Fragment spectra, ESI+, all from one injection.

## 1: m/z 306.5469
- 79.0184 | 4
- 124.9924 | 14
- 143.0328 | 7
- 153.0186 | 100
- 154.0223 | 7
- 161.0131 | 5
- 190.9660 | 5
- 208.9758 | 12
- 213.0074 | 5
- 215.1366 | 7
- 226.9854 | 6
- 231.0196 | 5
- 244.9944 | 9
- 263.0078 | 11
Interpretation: Not annotated. Retention time: 94 s.

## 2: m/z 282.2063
- 68.0490 | 3 (C4H6N+)
- 94.0648 | 3 (C6H8N+ (loss of C10H20O3))
- 107.0839 | 3
- 109.0994 | 6
- 110.0965 | 9 (C7H12N+ (loss of C9H16O3))
- 112.1121 | 3 (C7H14N+ (loss of C9H14O3))
- 136.1124 | 36 (C9H14N+ (loss of C7H14O3))
- 168.1383 | 3 (C10H18NO+ (loss of C6H10O2))
- 178.1598 | 14 (C12H20N+ (loss of C4H8O3))
- 182.1176 | 70 (C10H16NO2+ (loss of C6H12O))
- 183.1196 | 7
- 194.1903 | 4 (C13H24N+ (loss of C3H4O3))
- 224.1647 | 66 (C13H22NO2+ (loss of C3H6O))
- 225.1696 | 4
- 236.2001 | 37 (C15H26NO+ (loss of CH2O2))
- 237.2052 | 4
- 240.1960 | 10 (C14H26NO2+ (loss of C2H2O))
- 282.2060 | 100 (precursor)
Interpretation: Likely formula C16H27NO3 ([M+H]+, ion C16H28NO3+). Retention time: 197 s.

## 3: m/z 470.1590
- 84.0445 | 6 (C4H6NO+)
- 129.0672 | 7
- 130.0514 | 8
- 153.0176 | 8 (C7H5O4+)
- 180.0469 | 11 (C9H10NOS+)
- 192.1001 | 13
- 193.0712 | 5 (C7H13O6+)
- 195.0377 | 5
- 196.0439 | 34
- 197.0493 | 5
- 204.1025 | 17 (C12H14NO2+)
- 205.1106 | 11 (C12H15NO2+•)
- 209.0625 | 12 (C11H13O2S+)
- 210.0962 | 10
- 220.0789 | 57 (C12H14NOS+)
- 221.0622 | 15 (C10H11N3OS+•)
- 221.0815 | 14
- 222.0951 | 40 (C12H16NOS+)
- 223.0679 | 19
- 238.0901 | 43 (C12H16NO2S+)
- 239.0913 | 18
- 267.0661 | 7
- 277.0993 | 5
- 278.0800 | 5 (C9H16N3O5S+ (loss of C11H12O3))
- 323.1064 | 100 (C15H19N2O4S+ (loss of C5H9NO4))
- 324.1077 | 25
- 325.1007 | 7 (C18H17N2O2S+ (loss of C2H11NO6))
- 395.1246 | 23
Interpretation: Likely formula C20H27N3O8S ([M+H]+, ion C20H28N3O8S+). Retention time: 220 s.

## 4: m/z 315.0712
- 125.0248 | 5
- 143.0342 | 8 (C6H7O4+ (loss of C7H8O5))
- 149.0593 | 20 (C9H9O2+ (loss of C4H6O7))
- 150.0607 | 5
- 153.0183 | 100 (C7H5O4+ (loss of C6H10O5))
- 154.0207 | 11
- 210.9918 | 5
- 226.9872 | 5
Interpretation: Ion formula C13H15O9+; adduct and structure open. Retention time: 158 s.

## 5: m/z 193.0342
- 68.9973 | 54 (C3HO2+ (loss of C3H8O5))
- 87.0079 | 21 (C3H3O3+ (loss of C3H6O4))
- 111.0077 | 100 (C5H3O3+ (loss of CH6O4))
- 129.0184 | 20 (C5H5O4+ (loss of CH2O2 + H2O))
- 139.0025 | 49
- 140.0046 | 7
Interpretation: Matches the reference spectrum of Citric acid. Formula C6H8O7, ion [M+H]+, structure O=C(O)CC(O)(CC(=O)O)C(=O)O. A positional isomer or stereoisomer could give the same spectrum. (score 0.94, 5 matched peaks). Retention time: 20 s.

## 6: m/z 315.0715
- 81.0719 | 4
- 105.0338 | 4 (C7H5O+)
- 127.0386 | 6 (C6H7O3+ (loss of C7H8O6))
- 143.0319 | 5
- 149.0597 | 19 (C9H9O2+ (loss of C4H6O7))
- 153.0179 | 100 (C7H5O4+ (loss of C6H10O5))
- 154.0220 | 14
- 158.9951 | 4
Interpretation: Ion formula C13H15O9+; adduct and structure open. Retention time: 196 s.

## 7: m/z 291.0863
- 119.0488 | 7 (C8H7O+ (loss of C7H8O5))
- 123.0439 | 57 (C7H7O2+ (loss of C8H8O4))
- 139.0388 | 100 (C7H7O3+ (loss of C8H8O3))
- 140.0427 | 9
- 147.0443 | 35 (C9H7O2+ (loss of C6H8O4))
- 148.0482 | 4
- 151.0393 | 5 (C8H7O3+ (loss of C7H8O3))
- 161.0600 | 22 (C10H9O2+ (loss of C5H6O4))
- 165.0542 | 4 (C9H9O3+ (loss of C6H6O3))
- 179.0711 | 6 (C10H11O3+ (loss of C5H4O3))
- 207.0654 | 13 (C11H11O4+ (loss of C4H4O2))
Interpretation: C15H14O6, seen as [M+H]+. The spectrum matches epicatechin, c1cc(O)c(O)cc1C1Oc2cc(O)cc(O)c2CC1O (MSI level 2). Alternative with the same formula: 3`,4,4`,5,7-Pentahydroxyflavan (Oc1cc(O)c2c(c1)OC(c1ccc(O)c(O)c1)CC2O). Retention time: 148 s.

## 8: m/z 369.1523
- 93.0702 | 4 (C7H9+)
- 153.0188 | 6 (C7H5O4+)
- 185.0421 | 48 (C6H10NaO5+ (loss of C10H16O3))
- 186.0455 | 6
- 201.0088 | 6
- 207.0983 | 100 (C10H16NaO3+ (loss of C6H10O5))
- 208.1017 | 12
- 209.1112 | 6
- 241.0738 | 5
- 369.1504 | 43 (precursor)
Interpretation: Likely formula C16H26O8 ([M+Na]+, ion C16H26NaO8+). Retention time: 192 s.

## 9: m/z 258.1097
- 69.0367 | 5
- 70.0654 | 6 (C4H8N+ (loss of C4H13O6P))
- 84.0453 | 7 (C4H6NO+ (loss of C4H15O5P))
- 85.0292 | 11 (C4H5O2+ (loss of C4H16NO4P))
- 86.0966 | 7 (C5H12N+ (loss of C3H9O6P))
- 97.0286 | 19 (C5H5O2+ (loss of C3H16NO4P))
- 98.9844 | 27 (H4O4P+ (loss of C8H17NO2))
- 104.1067 | 72 (C5H14NO+ (loss of C3H7O5P))
- 114.0534 | 5
- 114.0927 | 5
- 124.0396 | 51 (C6H6NO2+ (loss of C2H15O4P))
- 124.9997 | 100 (C2H6O4P+ (loss of C6H15NO2))
- 127.0079 | 6
- 127.0409 | 9
- 130.0482 | 7
- 152.0697 | 5
- 155.0162 | 5
- 163.0558 | 6
- 166.0654 | 7
- 184.0732 | 46 (C5H15NO4P+ (loss of C3H6O2))
- 197.0420 | 5
- 241.1223 | 5
Interpretation: Ion formula C8H21NO6P+; adduct and structure open. Retention time: 18 s.

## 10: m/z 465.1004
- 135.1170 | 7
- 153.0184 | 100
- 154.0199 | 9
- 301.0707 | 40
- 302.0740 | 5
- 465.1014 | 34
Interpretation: Unknown. Retention time: 180 s.

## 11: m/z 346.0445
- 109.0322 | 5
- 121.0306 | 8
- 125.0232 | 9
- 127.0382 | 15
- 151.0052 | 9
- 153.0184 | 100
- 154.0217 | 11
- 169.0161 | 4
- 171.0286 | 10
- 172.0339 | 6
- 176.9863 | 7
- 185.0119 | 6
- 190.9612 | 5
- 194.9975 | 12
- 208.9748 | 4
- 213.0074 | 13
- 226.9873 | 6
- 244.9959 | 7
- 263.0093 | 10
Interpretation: Unknown. Retention time: 64 s.

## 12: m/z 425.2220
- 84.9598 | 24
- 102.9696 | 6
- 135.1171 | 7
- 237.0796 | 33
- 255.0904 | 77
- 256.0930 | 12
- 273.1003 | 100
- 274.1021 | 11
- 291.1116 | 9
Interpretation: Unknown. Retention time: 249 s.

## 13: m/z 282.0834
- 110.0341 | 5 (C4H4N3O+ (loss of C6H8N2O4))
- 135.0309 | 12 (C5H3N4O+ (loss of C5H9NO4))
- 136.0618 | 100 (C5H6N5+ (loss of C5H6O5))
- 137.0641 | 10
- 152.0567 | 90 (C5H6N5O+ (loss of C5H6O4))
- 153.0406 | 5 (C5H5N4O2+ (loss of C5H7NO3))
- 153.0595 | 6
Interpretation: Likely formula C10H11N5O5 ([M+H]+, ion C10H12N5O5+). Retention time: 25 s.

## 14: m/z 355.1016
- 117.0313 | 5
- 135.0424 | 13
- 145.0295 | 15 (C9H5O2+)
- 153.0183 | 11
- 163.0386 | 100 (C9H7O3+ (loss of C7H12O6))
- 164.0422 | 19
Interpretation: Putatively Chlorogenic Acid (C16H18O9, [M+H]+): O=C(C=Cc1ccc(O)c(O)c1)OC1CC(O)(C(=O)O)CC(O)C1O Alternative with the same formula: Cryptochlorogenic acid (O=C(C=Cc1ccc(O)c(O)c1)OC1C(O)CC(O)(C(=O)O)CC1O). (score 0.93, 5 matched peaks). Retention time: 90 s.

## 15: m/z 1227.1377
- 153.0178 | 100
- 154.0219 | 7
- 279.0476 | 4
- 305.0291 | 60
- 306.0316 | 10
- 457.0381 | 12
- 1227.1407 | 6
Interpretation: No confident match or formula. Retention time: 235 s.

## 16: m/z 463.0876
- 153.0179 | 22 (C7H5O4+)
- 287.0554 | 100 (C15H11O6+ (loss of C6H8O6))
- 288.0579 | 22
Interpretation: [M+H]+ of C21H18O12: Luteolin 7-glucuronide, O=C(O)C1OC(Oc2cc(O)c3c(=O)cc(-c4ccc(O)c(O)c4)oc3c2)C(O)C(O)C1O, or an isomer much like it. Retention time: 219 s.
Structure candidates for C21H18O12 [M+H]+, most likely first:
- Luteolin 7-glucuronide, O=C(O)C1OC(Oc2cc(O)c3c(=O)cc(-c4ccc(O)c(O)c4)oc3c2)C(O)C(O)C1O: 0.31
- Luteolin 3'-o-glucuronide, O=C(O)C1OC(Oc2cc(-c3cc(=O)c4c(O)cc(O)cc4o3)ccc2O)C(O)C(O)C1O: 0.05
- not listed: 0.64

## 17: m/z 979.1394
- 303.0507 | 26 (C15H11O7+)
- 304.0568 | 5
- 325.0328 | 100 (C15H10NaO7+)
- 326.0380 | 14
- 343.0453 | 7 (C17H11O8+)
- 499.2136 | 22
- 501.0661 | 82
- 502.0682 | 19
- 503.0606 | 8
- 503.1881 | 6
- 560.1309 | 6
- 629.0474 | 5
Interpretation: Ion formula C42H36NaO26+; adduct and structure open. Retention time: 208 s.

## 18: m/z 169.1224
- 65.0397 | 4
- 79.0538 | 18 (C6H7+ (loss of C4H10O2))
- 81.0704 | 32 (C6H9+ (loss of C4H8O2))
- 82.0746 | 5
- 84.9597 | 11
- 91.0542 | 90 (C7H7+ (loss of C3H10O2))
- 92.0583 | 7
- 94.0423 | 41 (C6H6O+•)
- 95.0501 | 9 (C6H7O+ (loss of C4H10O))
- 95.0848 | 6 (C7H11+ (loss of C3H6O2))
- 105.0695 | 22 (C8H9+ (loss of C2H8O2))
- 106.0756 | 4
- 107.0495 | 21 (C7H7O+ (loss of C3H10O))
- 107.0846 | 10
- 108.0885 | 4
- 109.0652 | 100 (C7H9O+ (loss of C3H8O))
- 109.1016 | 4 (C8H13+ (loss of C2H4O2))
- 110.0691 | 6
- 111.0440 | 5 (C6H7O2+ (loss of C4H10))
- 113.0613 | 5
- 115.0559 | 4
- 119.0605 | 14
- 123.1164 | 4 (C9H15+ (loss of CH2O2))
Interpretation: Likely formula C10H16O2 ([M+H]+, ion C10H17O2+). Retention time: 214 s.

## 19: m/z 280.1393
- 72.0814 | 6 (C4H10N+)
- 84.0817 | 12 (C5H10N+ (loss of C6H12O7))
- 85.0293 | 5 (C4H5O2+ (loss of C7H17NO5))
- 97.0282 | 9 (C5H5O2+ (loss of C6H17NO5))
- 102.0916 | 5 (C5H12NO+ (loss of C6H10O6))
- 112.0380 | 6
- 114.0912 | 9 (C6H12NO+ (loss of C5H10O6))
- 126.0914 | 6
- 130.0864 | 7 (C6H12NO2+ (loss of C5H10O5))
- 136.0617 | 7
- 143.0589 | 10
- 150.0921 | 13 (C9H12NO+ (loss of C2H10O6))
- 154.0861 | 15 (C8H12NO2+ (loss of C3H10O5))
- 156.1006 | 8
- 161.0667 | 15
- 180.1020 | 5
- 196.0965 | 10 (C10H14NO3+ (loss of CH8O4))
- 198.1132 | 33 (C10H16NO3+ (loss of CH6O4))
- 216.1226 | 100 (C10H18NO4+ (loss of CH2O2 + H2O))
- 217.1270 | 14
- 234.1351 | 6
- 244.1176 | 39 (C11H18NO5+ (loss of 2 H2O))
- 245.1205 | 5
- 262.1292 | 25 (C11H20NO6+ (loss of H2O))
- 263.1308 | 4
Interpretation: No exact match. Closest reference: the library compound, CC(C)(C)C(N)C(=O)OCC(=O)C(O)C(O)C(O)CO ([M+H]+ 294.1547), shifted by -14.0157 (-CH2). Ion C11H22NO7+, neutral C11H21NO7. The scaffold is a hypothesis. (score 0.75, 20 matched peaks). Retention time: 19 s.

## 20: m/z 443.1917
- 107.0863 | 6 (C8H11+)
- 119.0866 | 5 (C9H11+)
- 123.0442 | 12 (C7H7O2+)
- 123.0784 | 5
- 135.0808 | 100 (C9H11O+)
- 136.0851 | 13
- 139.0400 | 8 (C7H7O3+)
- 153.0185 | 13 (C7H5O4+)
- 157.1008 | 5 (C12H13+)
- 159.0802 | 5 (C11H11O+)
- 159.1168 | 11 (C12H15+)
- 161.0614 | 5
- 171.1165 | 8 (C13H15+)
- 173.0950 | 28
- 175.1123 | 5 (C12H15O+)
- 187.1116 | 76 (C13H15O+)
- 188.1157 | 9
- 199.1126 | 15 (C14H15O+)
- 203.1059 | 20 (C13H15O2+)
- 204.1096 | 6
- 215.1073 | 46 (C14H15O2+)
- 216.1110 | 9
- 217.1227 | 18 (C14H17O2+)
- 227.1061 | 22 (C15H15O2+)
- 233.1169 | 30 (C14H17O3+)
- 234.1212 | 6
- 245.1177 | 33 (C15H17O3+ (loss of C6H14O7))
- 263.1268 | 21
Interpretation: Likely formula C21H30O10 ([M+H]+, ion C21H31O10+). Retention time: 202 s.
Structure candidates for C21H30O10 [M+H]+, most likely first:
- CC(C=CC1(O)C(C)=CC(=O)CC1(C)COC1OC(CO)C(O)C(O)C1O)=CC(=O)O: 0.08
- CC(C=CC1(O)C(COC2OC(CO)C(O)C(O)C2O)=CC(=O)CC1(C)C)=CC(=O)O: 0.05
- not listed: 0.87

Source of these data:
Source: Acinonyx jubatus
Mass spectrometer: maXis
Dataset: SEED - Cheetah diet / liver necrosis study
Keywords: cheetah, liver, diet, food, fecal
